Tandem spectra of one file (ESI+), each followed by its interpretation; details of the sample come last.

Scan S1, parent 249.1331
big peaks (above 40% of base peak): [69.0702 [C5H9+ (loss of C6H12O6)], 111.0442 [C6H7O2+ (loss of C5H14O4)], 115.0755 [C6H11O2+ (loss of C5H10O4)], 129.0548 [C6H9O3+ (loss of C5H12O3)], 161.0809 [C7H13O4+ (loss of C4H8O2)]]
mid-size peaks (10-40%): [59.0496 [C3H7O+ (loss of C8H14O5)], 111.1170 [C8H15+ (loss of C3H6O6)], 217.1072 [C10H17O5+ (loss of CH4O)], 187.0967 [C9H15O4+ (loss of C2H6O2)], 143.0704 [C7H11O3+ (loss of C4H10O3)], 155.0704 [C8H11O3+ (loss of C3H10O3)], 173.0810 [C8H13O4+ (loss of C3H8O2)], 55.0547 [C4H7+ (loss of C7H14O6)], 129.1275 [C8H17O+ (loss of C3H4O5)], 233.1205, 83.0493 [C5H7O+ (loss of C6H14O5)]]
small peaks (below 10%): [73.0650 [C4H9O+ (loss of C7H12O5)], 97.0648 [C6H9O+ (loss of C5H12O5)], 117.0924, 105.0005, 162.0863, 218.1140, 116.0801, 130.0598, 188.1024, 112.0486, 156.0755, 70.0740]
Assignment: Ion C11H21O6+, likely [M+H]+ of C11H20O6; structure open. Confidence 0.93. Observed at 2.6 min.
Chance of each structure for C11H20O6 [M+H]+: O=C(O)CCCCCC(=O)OCCOCCO (in silico): 0.06; 6-O-[2-(2-hydroxyethoxy)ethyl] 1-O-methyl hexanedioate, COC(=O)CCCCC(=O)OCCOCCO (in silico): 0.04; COCCOC(=O)CCCCC(=O)OCCO (in silico): 0.03; other: 0.87

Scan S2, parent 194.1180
big peaks (above 40% of base peak): [194.1179 [C11H16NO2+ precursor], 135.0442 [C8H7O2+ (loss of C3H9N)]]
mid-size peaks (10-40%): [58.0656 [C3H8N+ (loss of C8H8O2)]]
small peaks (below 10%): [136.0474, 172.9529, 107.0501 [C7H7O+ (loss of C4H9NO)], 109.9600, 149.9633, 170.9739, 131.0870, 89.0605, 190.9659, 172.9788, 93.0709, 131.9756, 167.9735, 113.9648, 188.9263, 177.0936, 105.0709, 133.1264, 59.0497]
Assignment: The ion is C11H16NO2+. Confidence 0.99. Observed at 2.6 min.
Chance of each structure for C11H16NO2 [M]+: (4-carboxyphenyl)methyl-trimethylazanium, C[N+](C)(C)Cc1ccc(C(=O)O)cc1: 0.15; C[N+](C)(C)CC(=O)c1ccc(O)cc1 (in silico): 0.07; other: 0.78

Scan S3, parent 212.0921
big peaks (above 40% of base peak): [166.0863 [C9H12NO2+ (loss of CH2O2)], 124.0759 [C7H10NO+ (loss of C3H4O3)], 212.0919 [C10H14NO4+ precursor]]
mid-size peaks (10-40%): [184.0972 [C9H14NO3+ (loss of CO)], 152.0707 [C8H10NO2+ (loss of C2H4O2)], 194.0815 [C10H12NO3+ (loss of H2O)], 150.0913 [C9H12NO+ (loss of CH2O3)], 167.0901, 138.0916 [C8H12NO+ (loss of C2H2O3)]]
small peaks (below 10%): [88.0758 [C4H10NO+ (loss of C6H4O3)], 86.0972, 185.1027, 125.0805, 72.0815 [C4H10N+ (loss of C6H4O4)], 151.0648, 153.0760, 55.0187, 91.0548, 151.0958, 195.0872, 134.0614, 181.9611, 137.0493, 107.0865, 95.0865, 67.0553, 139.0975, 97.0653]
Assignment: Ion C10H14NO4+, likely [M+H]+ of C10H13NO4; structure open. Confidence 0.86. Observed at 2.6 min.

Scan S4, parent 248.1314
big peaks (above 40% of base peak): [159.0838 [C8H15OS+ (loss of C3H7NO2)], 122.0272 [C3H8NO2S+ (loss of C8H14O)], 161.0994 [C8H17OS+ (loss of C3H5NO2)], 127.1119 [C8H15O+ (loss of C3H7NO2S)]]
mid-size peaks (10-40%): [69.0702 [C5H9+ (loss of C6H13NO3S)], 109.1013 [C8H13+ (loss of C3H9NO3S)], 160.0871, 233.1207]
small peaks (below 10%): [111.1169 [C8H15+ (loss of C3H7NO3S)], 67.0546 [C5H7+ (loss of C6H15NO3S)], 57.0340 [C3H5O+ (loss of C8H17NO2S)], 128.1153, 105.0006 [C3H5O2S+ (loss of C8H17NO)], 76.0218 [C2H6NS+ (loss of C9H16O3)], 248.1314 [C11H22NO3S+ precursor], 89.0055 [C3H5OS+ (loss of C8H17NO2)], 55.0547, 57.0704, 88.0394, 97.1011, 83.0858, 87.0265, 123.0314, 232.1364, 62.9902, 215.1109, 71.0858, 143.0890]
Assignment: Ion C11H22NO3S+, likely [M+H]+ of C11H21NO3S; structure open. Class: Carboxylic acids and derivatives. Confidence 0.95. Observed at 2.6 min.
Chance of each structure for C11H21NO3S [M+H]+: CCCCCC(=O)CCSCC(N)C(=O)O (in silico): 0.16; other: 0.84

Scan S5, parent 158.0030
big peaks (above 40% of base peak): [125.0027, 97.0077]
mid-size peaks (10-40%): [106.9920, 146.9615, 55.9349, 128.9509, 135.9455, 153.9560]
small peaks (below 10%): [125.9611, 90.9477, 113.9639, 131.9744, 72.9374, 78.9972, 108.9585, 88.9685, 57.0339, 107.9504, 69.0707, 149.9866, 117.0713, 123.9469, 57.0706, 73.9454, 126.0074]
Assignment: No annotation. Observed at 2.6 min.

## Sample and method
Sample origin: Mus musculus
Mass spectrometer: Q-Exactive
Preparation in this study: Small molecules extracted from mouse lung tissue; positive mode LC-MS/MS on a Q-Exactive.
Latitude and longitude as deposited: 32.84 N, 117.26 W
Treatment: air control
Setting: On counter
Medium: high-fat diet
Genotype: LDLR knockout
Method: positive mode LC-MS/MS, Q-Exactive
Time: 4 weeks
Material: lung tissue
Project: Mouse Lung Tissue Extract
Repository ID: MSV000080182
